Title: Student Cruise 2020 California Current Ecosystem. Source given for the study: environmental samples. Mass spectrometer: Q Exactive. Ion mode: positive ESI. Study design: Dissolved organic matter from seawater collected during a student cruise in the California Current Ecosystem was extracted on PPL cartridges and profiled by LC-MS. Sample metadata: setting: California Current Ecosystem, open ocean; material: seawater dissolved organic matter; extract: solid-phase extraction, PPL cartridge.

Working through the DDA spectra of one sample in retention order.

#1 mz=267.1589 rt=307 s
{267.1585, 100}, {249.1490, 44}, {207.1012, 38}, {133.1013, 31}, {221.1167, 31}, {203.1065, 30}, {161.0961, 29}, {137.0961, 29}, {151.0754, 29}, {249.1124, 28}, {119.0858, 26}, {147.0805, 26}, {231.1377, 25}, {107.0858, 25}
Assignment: Ion formula C15H23O4+; adduct and structure open.
Peak formulas, by exact mass: 267.1585: precursor; 249.1490: C15H21O3+ (H2O lost); 231.1377: C15H19O2+ (2 H2O lost); 207.1012: C12H15O3+ (C3H8O lost); 203.1065: C13H15O2+ (C2H8O2 lost); 161.0961: C11H13O+ (C4H10O3 lost); 151.0754: C9H11O2+ (C6H12O2 lost); 147.0805: C10H11O+ (C5H12O3 lost); 137.0961: C9H13O+ (C6H10O3 lost); 133.1013: C10H13+ (C5H10O4 lost); 119.0858: C9H11+ (C6H12O4 lost); 107.0858: C8H11+ (C7H12O4 lost)

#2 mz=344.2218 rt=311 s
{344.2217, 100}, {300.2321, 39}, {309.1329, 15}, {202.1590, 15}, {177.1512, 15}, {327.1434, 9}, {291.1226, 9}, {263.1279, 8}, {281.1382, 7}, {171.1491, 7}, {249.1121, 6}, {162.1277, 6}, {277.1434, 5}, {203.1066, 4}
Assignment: Ion formula C21H30NO3+; adduct and structure open.
Peak formulas, by exact mass: 344.2217: precursor; 300.2321: C20H30NO+ (CO2 lost); 203.1066: C13H15O2+ (C8H15NO lost); 202.1590: C14H20N+ (C7H10O3 lost); 177.1512: C12H19N+•; 162.1277: C11H16N+ (C10H14O3 lost)

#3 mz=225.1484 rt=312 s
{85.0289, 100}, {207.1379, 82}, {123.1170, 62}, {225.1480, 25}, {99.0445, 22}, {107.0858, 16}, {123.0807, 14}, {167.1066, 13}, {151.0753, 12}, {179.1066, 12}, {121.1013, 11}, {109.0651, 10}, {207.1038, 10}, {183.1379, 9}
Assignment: Ion formula C13H21O3+; adduct and structure open.
Peak formulas, by exact mass: 225.1480: precursor; 207.1379: C13H19O2+ (H2O lost); 183.1379: C11H19O2+ (C2H2O lost); 179.1066: C11H15O2+ (C2H6O lost); 167.1066: C10H15O2+ (C3H6O lost); 151.0753: C9H11O2+ (C4H10O lost); 123.1170: C9H15+ (C4H6O3 lost); 123.0807: C8H11O+ (C5H10O2 lost); 121.1013: C9H13+ (C4H8O3 lost); 109.0651: C7H9O+ (C6H12O2 lost); 107.0858: C8H11+ (C5H10O3 lost); 99.0445: C5H7O2+ (C8H14O lost); 85.0289: C4H5O2+ (C9H16O lost)

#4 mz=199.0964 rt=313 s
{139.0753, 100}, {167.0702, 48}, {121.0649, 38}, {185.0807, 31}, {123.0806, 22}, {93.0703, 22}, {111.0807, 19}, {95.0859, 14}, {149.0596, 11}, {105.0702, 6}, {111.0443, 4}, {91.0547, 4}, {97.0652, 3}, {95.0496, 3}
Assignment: C10H15O4+; most likely C10H14O4 as [M+H]+. No structure assigned.
Peak formulas, by exact mass: 185.0807: C9H13O4+ (CH2 lost); 167.0702: C9H11O3+ (CH4O lost); 149.0596: C9H9O2+ (CH6O2 lost); 139.0753: C8H11O2+ (C2H4O2 lost); 123.0806: C8H11O+ (C2H4O3 lost); 121.0649: C8H9O+ (C2H6O3 lost); 111.0807: C7H11O+ (C3H4O3 lost); 111.0443: C6H7O2+ (C4H8O2 lost); 105.0702: C8H9+ (C2H6O4 lost); 95.0859: C7H11+ (C3H4O4 lost); 93.0703: C7H9+ (C3H6O4 lost)

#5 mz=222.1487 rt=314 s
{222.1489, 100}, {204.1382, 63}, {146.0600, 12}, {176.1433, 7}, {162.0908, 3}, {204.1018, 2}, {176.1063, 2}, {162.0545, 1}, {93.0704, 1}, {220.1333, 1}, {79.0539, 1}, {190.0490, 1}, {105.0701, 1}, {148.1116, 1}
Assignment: Ion formula C13H20NO2+; adduct and structure open.
Peak formulas, by exact mass: 222.1489: precursor; 204.1382: C13H18NO+ (H2O lost); 176.1433: C12H18N+ (CH2O2 lost)

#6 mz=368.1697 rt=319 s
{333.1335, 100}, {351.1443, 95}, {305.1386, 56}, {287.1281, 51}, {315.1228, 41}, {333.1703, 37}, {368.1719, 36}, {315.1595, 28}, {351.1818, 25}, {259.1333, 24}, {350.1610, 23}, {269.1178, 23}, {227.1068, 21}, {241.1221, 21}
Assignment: Ion formula C18H26NO7+; adduct and structure open.
Peak formulas, by exact mass: 368.1719: precursor; 351.1443: C18H23O7+ (NH3 lost); 350.1610: C18H24NO6+ (H2O lost); 333.1335: C18H21O6+ (H2O + NH3 lost); 315.1228: C18H19O5+ (2 H2O + NH3 lost); 305.1386: C17H21O5+ (CH5NO2 lost); 287.1281: C17H19O4+ (CH7NO3 lost); 269.1178: C17H17O3+ (CH9NO4 lost); 259.1333: C16H19O3+ (C2H7NO4 lost); 241.1221: C16H17O2+ (C2H9NO5 lost); 227.1068: C15H15O2+ (C3H11NO5 lost)

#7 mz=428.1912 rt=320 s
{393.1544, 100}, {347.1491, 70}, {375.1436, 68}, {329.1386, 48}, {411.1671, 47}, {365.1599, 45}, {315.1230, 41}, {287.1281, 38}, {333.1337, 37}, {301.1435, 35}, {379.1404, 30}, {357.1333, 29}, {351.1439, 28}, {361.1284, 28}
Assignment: C20H30NO9+; most likely C20H26O9 as [M+NH4]+. No structure assigned.
Peak formulas, by exact mass: 411.1671: C20H27O9+ (NH3 lost); 393.1544: C20H25O8+ (H2O + NH3 lost); 379.1404: C19H23O8+ (CH7NO lost); 365.1599: C19H25O7+ (CH5NO2 lost); 361.1284: C19H21O7+ (CH9NO2 lost); 357.1333: C20H21O6+ (H9NO3 lost); 351.1439: C18H23O7+ (C2H7NO2 lost); 347.1491: C19H23O6+ (CH7NO3 lost); 333.1337: C18H21O6+ (C2H9NO3 lost); 329.1386: C19H21O5+ (CH9NO4 lost); 315.1230: C18H19O5+ (C2H11NO4 lost); 301.1435: C18H21O4+ (C2H9NO5 lost); 287.1281: C17H19O4+ (C3H11NO5 lost)

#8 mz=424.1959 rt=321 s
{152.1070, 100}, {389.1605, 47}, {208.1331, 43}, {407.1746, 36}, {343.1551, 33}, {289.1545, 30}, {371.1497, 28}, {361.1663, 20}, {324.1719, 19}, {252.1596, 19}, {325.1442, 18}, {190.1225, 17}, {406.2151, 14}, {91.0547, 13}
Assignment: Ion formula C21H30NO8+; adduct and structure open.
Peak formulas, by exact mass: 389.1605: C21H25O7+ (H2O + NH3 lost); 371.1497: C21H23O6+ (2 H2O + NH3 lost); 361.1663: C20H25O6+ (CH5NO2 lost); 343.1551: C20H23O5+ (CH7NO3 lost); 325.1442: C20H21O4+ (CH9NO4 lost); 252.1596: C14H22NO3+ (C7H8O5 lost); 208.1331: C12H18NO2+; 190.1225: C12H16NO+; 152.1070: C9H14NO+; 91.0547: C7H7+

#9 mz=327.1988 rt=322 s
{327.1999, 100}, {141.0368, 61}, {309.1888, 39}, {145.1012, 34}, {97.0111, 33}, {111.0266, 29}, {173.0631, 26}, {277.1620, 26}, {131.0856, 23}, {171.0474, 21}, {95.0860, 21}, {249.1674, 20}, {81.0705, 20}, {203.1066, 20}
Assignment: Ion formula C18H31O3S+; adduct and structure open.
Peak formulas, by exact mass: 327.1999: precursor; 309.1888: C18H29O2S+ (H2O lost); 277.1620: C17H25OS+ (CH6O2 lost); 249.1674: C16H25S+ (C2H6O3 lost); 173.0631: C8H13O2S+ (C10H18O lost); 171.0474: C8H11O2S+ (C10H20O lost); 145.1012: C11H13+ (C7H18O3S lost); 141.0368: C7H9OS+ (C11H22O2 lost); 131.0856: C10H11+ (C8H20O3S lost); 111.0266: C6H7S+; 97.0111: C5H5S+; 95.0860: C7H11+; 81.0705: C6H9+

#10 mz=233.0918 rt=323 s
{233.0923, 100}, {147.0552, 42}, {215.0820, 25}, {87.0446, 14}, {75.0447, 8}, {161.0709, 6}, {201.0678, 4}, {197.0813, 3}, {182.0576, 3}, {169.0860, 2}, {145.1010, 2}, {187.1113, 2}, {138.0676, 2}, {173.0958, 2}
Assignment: C12H13N2O3+; most likely C12H12N2O3 as [M+H]+. No structure assigned.
Peak formulas, by exact mass: 233.0923: precursor; 215.0820: C12H11N2O2+ (H2O lost); 161.0709: C9H9N2O+ (C3H4O2 lost); 147.0552: C8H7N2O+ (C4H6O2 lost); 145.1010: C11H13+ (CN2O3 lost); 87.0446: C4H7O2+ (C8H6N2O lost); 75.0447: C3H7O2+ (C9H6N2O lost)

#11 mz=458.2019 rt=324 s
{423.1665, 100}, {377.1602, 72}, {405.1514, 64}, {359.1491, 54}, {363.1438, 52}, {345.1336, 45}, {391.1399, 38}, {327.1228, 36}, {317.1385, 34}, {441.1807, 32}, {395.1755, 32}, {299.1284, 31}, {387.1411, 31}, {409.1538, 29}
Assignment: C21H32NO10+; most likely C21H28O10 as [M+NH4]+. No structure assigned.
Peak formulas, by exact mass: 423.1665: C21H27O9+ (H2O + NH3 lost); 391.1399: C20H23O8+ (CH9NO2 lost); 377.1602: C20H25O7+ (CH7NO3 lost); 363.1438: C19H23O7+ (C2H9NO3 lost); 359.1491: C20H23O6+ (CH9NO4 lost); 345.1336: C19H21O6+ (C2H11NO4 lost); 327.1228: C19H19O5+ (C2H13NO5 lost); 317.1385: C18H21O5+ (C3H11NO5 lost); 299.1284: C18H19O4+ (C3H13NO6 lost)

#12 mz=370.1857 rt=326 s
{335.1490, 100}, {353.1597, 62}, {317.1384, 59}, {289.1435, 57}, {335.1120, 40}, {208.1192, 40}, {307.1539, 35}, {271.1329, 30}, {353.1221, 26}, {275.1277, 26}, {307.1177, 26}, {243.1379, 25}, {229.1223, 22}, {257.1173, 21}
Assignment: Ion formula C18H28NO7+; adduct and structure open.
Peak formulas, by exact mass: 353.1597: C18H25O7+ (NH3 lost); 335.1490: C18H23O6+ (H2O + NH3 lost); 317.1384: C18H21O5+ (2 H2O + NH3 lost); 307.1539: C17H23O5+ (CH5NO2 lost); 307.1177: C16H19O6+ (C2H9NO lost); 289.1435: C17H21O4+ (CH7NO3 lost); 275.1277: C16H19O4+ (C2H9NO3 lost); 271.1329: C17H19O3+ (CH9NO4 lost); 257.1173: C16H17O3+ (C2H11NO4 lost); 243.1379: C16H19O2+ (C2H9NO5 lost); 229.1223: C15H17O2+ (C3H11NO5 lost); 208.1192: C8H18NO5+ (C10H10O2 lost)

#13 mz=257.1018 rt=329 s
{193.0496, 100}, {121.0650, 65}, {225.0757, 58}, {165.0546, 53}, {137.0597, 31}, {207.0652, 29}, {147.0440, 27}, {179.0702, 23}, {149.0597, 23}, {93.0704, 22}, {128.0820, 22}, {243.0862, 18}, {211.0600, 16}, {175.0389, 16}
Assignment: C12H17O6+; most likely C12H16O6 as [M+H]+. No structure assigned.
Peak formulas, by exact mass: 243.0862: C11H15O6+ (CH2 lost); 225.0757: C11H13O5+ (CH4O lost); 211.0600: C10H11O5+ (C2H6O lost); 207.0652: C11H11O4+ (CH6O2 lost); 193.0496: C10H9O4+ (C2H8O2 lost); 179.0702: C10H11O3+ (C2H6O3 lost); 175.0389: C10H7O3+ (C2H10O3 lost); 165.0546: C9H9O3+ (C3H8O3 lost); 149.0597: C9H9O2+ (C3H8O4 lost); 147.0440: C9H7O2+ (C3H10O4 lost); 137.0597: C8H9O2+ (C4H8O4 lost); 121.0650: C8H9O+ (C4H8O5 lost); 93.0704: C7H9+ (C5H8O6 lost)

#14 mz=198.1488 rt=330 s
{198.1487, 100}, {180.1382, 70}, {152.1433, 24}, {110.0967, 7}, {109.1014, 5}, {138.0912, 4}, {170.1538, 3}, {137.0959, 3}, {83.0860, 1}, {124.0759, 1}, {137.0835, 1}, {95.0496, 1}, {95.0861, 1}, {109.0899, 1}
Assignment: Ion formula C11H20NO2+; adduct and structure open.
Peak formulas, by exact mass: 198.1487: precursor; 180.1382: C11H18NO+ (H2O lost); 170.1538: C10H20NO+ (CO lost); 152.1433: C10H18N+ (CH2O2 lost); 138.0912: C8H12NO+ (C3H8O lost); 110.0967: C7H12N+ (C4H8O2 lost); 109.1014: C8H13+ (C3H7NO2 lost)

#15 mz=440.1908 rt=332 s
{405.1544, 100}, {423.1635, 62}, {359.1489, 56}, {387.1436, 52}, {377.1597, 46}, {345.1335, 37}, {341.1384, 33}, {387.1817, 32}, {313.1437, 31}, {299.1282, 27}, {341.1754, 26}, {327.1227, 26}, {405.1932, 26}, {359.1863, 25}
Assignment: C21H30NO9+; most likely C21H26O9 as [M+NH4]+. No structure assigned.
Peak formulas, by exact mass: 405.1544: C21H25O8+ (H2O + NH3 lost); 377.1597: C20H25O7+ (CH5NO2 lost); 359.1489: C20H23O6+ (CH7NO3 lost); 345.1335: C19H21O6+ (C2H9NO3 lost); 341.1384: C20H21O5+ (CH9NO4 lost); 327.1227: C19H19O5+ (C2H11NO4 lost); 313.1437: C19H21O4+ (C2H9NO5 lost); 299.1282: C18H19O4+ (C3H11NO5 lost)

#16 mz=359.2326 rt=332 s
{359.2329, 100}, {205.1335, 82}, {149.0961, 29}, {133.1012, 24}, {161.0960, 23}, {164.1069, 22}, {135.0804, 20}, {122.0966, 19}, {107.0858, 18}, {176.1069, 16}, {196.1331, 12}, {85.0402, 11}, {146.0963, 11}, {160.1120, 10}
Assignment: Ion formula C21H31N2O3+; adduct and structure open.
Peak formulas, by exact mass: 359.2329: precursor; 205.1335: C12H17N2O+ (C9H14O2 lost); 196.1331: C11H18NO2+ (C10H13NO lost); 176.1069: C11H14NO+ (C10H17NO2 lost); 164.1069: C10H14NO+ (C11H17NO2 lost); 161.0960: C11H13O+ (C10H18N2O2 lost); 160.1120: C11H14N+ (C10H17NO3 lost); 149.0961: C10H13O+; 146.0963: C10H12N+; 135.0804: C9H11O+; 133.1012: C10H13+; 122.0966: C8H12N+; 107.0858: C8H11+; 85.0402: C3H5N2O+

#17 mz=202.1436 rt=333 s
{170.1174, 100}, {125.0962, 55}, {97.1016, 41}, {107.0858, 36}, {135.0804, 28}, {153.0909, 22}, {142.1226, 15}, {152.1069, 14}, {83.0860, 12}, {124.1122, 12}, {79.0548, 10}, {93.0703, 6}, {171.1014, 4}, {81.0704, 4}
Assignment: C10H20NO3+; most likely C10H19NO3 as [M+H]+. No structure assigned. Class: Fatty Acyls.
Candidates for C10H19NO3 [M+H]+, with the chance of each: 42% methyl 9-amino-9-oxononanoate, COC(=O)CCCCCCCC(N)=O; 3% 10-amino-10-oxodecanoic acid, NC(=O)CCCCCCCCC(=O)O; 3% 8-amino-3,6-dimethyl-8-oxooctanoic acid, CC(CCC(C)CC(=O)O)CC(N)=O; 52% something else
Peak formulas, by exact mass: 171.1014: C9H15O3+ (CH5N lost); 170.1174: C9H16NO2+ (CH4O lost); 153.0909: C9H13O2+ (CH7NO lost); 152.1069: C9H14NO+ (CH6O2 lost); 142.1226: C8H16NO+ (C2H4O2 lost); 135.0804: C9H11O+ (CH9NO2 lost); 125.0962: C8H13O+ (C2H7NO2 lost); 124.1122: C8H14N+ (C2H6O3 lost); 107.0858: C8H11+ (C2H9NO3 lost); 97.1016: C7H13+ (C3H7NO3 lost); 93.0703: C7H9+ (C3H11NO3 lost); 83.0860: C6H11+ (C4H9NO3 lost); 79.0548: C6H7+ (C4H13NO3 lost)

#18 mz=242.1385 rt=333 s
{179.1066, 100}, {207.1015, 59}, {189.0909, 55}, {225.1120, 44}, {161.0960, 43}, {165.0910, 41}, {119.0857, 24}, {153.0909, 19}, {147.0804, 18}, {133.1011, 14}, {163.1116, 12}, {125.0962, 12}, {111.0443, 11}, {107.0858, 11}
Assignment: C12H20NO4+; most likely C12H16O4 as [M+NH4]+. No structure assigned.
Peak formulas, by exact mass: 225.1120: C12H17O4+ (NH3 lost); 207.1015: C12H15O3+ (H2O + NH3 lost); 189.0909: C12H13O2+ (2 H2O + NH3 lost); 179.1066: C11H15O2+ (CH5NO2 lost); 165.0910: C10H13O2+ (C2H7NO2 lost); 163.1116: C11H15O+ (CH5NO3 lost); 161.0960: C11H13O+ (CH7NO3 lost); 153.0909: C9H13O2+ (C3H7NO2 lost); 147.0804: C10H11O+ (C2H9NO3 lost); 133.1011: C10H13+ (C2H7NO4 lost); 125.0962: C8H13O+ (C4H7NO3 lost); 119.0857: C9H11+ (C3H9NO4 lost); 111.0443: C6H7O2+ (C6H13NO2 lost); 107.0858: C8H11+ (C4H9NO4 lost)

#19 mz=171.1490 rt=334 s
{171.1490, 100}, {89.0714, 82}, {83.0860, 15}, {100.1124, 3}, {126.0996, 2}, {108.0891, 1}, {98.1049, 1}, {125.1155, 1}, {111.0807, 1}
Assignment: C9H19N2O+; most likely C9H18N2O as [M+H]+. No structure assigned.
Candidates for C9H18N2O [M+H]+, with the chance of each: 8% 2-amino-N-cyclohexylpropanamide, CC(N)C(=O)NC1CCCCC1; 4% 2-(methylamino)-N-(1-methylcyclopentyl)acetamide, CNCC(=O)NC1(C)CCCC1; 4% 1-Cyclohexyl-3-ethylurea, CCNC(=O)NC1CCCCC1; 84% something else
Peak formulas, by exact mass: 171.1490: precursor; 89.0714: C3H9N2O+ (C6H10 lost); 83.0860: C6H11+ (C3H8N2O lost)

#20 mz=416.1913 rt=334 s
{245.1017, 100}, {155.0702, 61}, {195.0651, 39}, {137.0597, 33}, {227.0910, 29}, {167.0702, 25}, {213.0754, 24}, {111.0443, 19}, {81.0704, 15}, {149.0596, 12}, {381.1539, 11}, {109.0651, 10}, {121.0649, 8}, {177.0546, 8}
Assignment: C19H30NO9+; most likely C19H26O9 as [M+NH4]+. No structure assigned.
Peak formulas, by exact mass: 245.1017: C11H17O6+ (C8H13NO3 lost); 213.0754: C10H13O5+; 195.0651: C10H11O4+; 177.0546: C10H9O3+; 167.0702: C9H11O3+; 155.0702: C8H11O3+; 149.0596: C9H9O2+; 137.0597: C8H9O2+; 121.0649: C8H9O+; 111.0443: C6H7O2+; 109.0651: C7H9O+; 81.0704: C6H9+
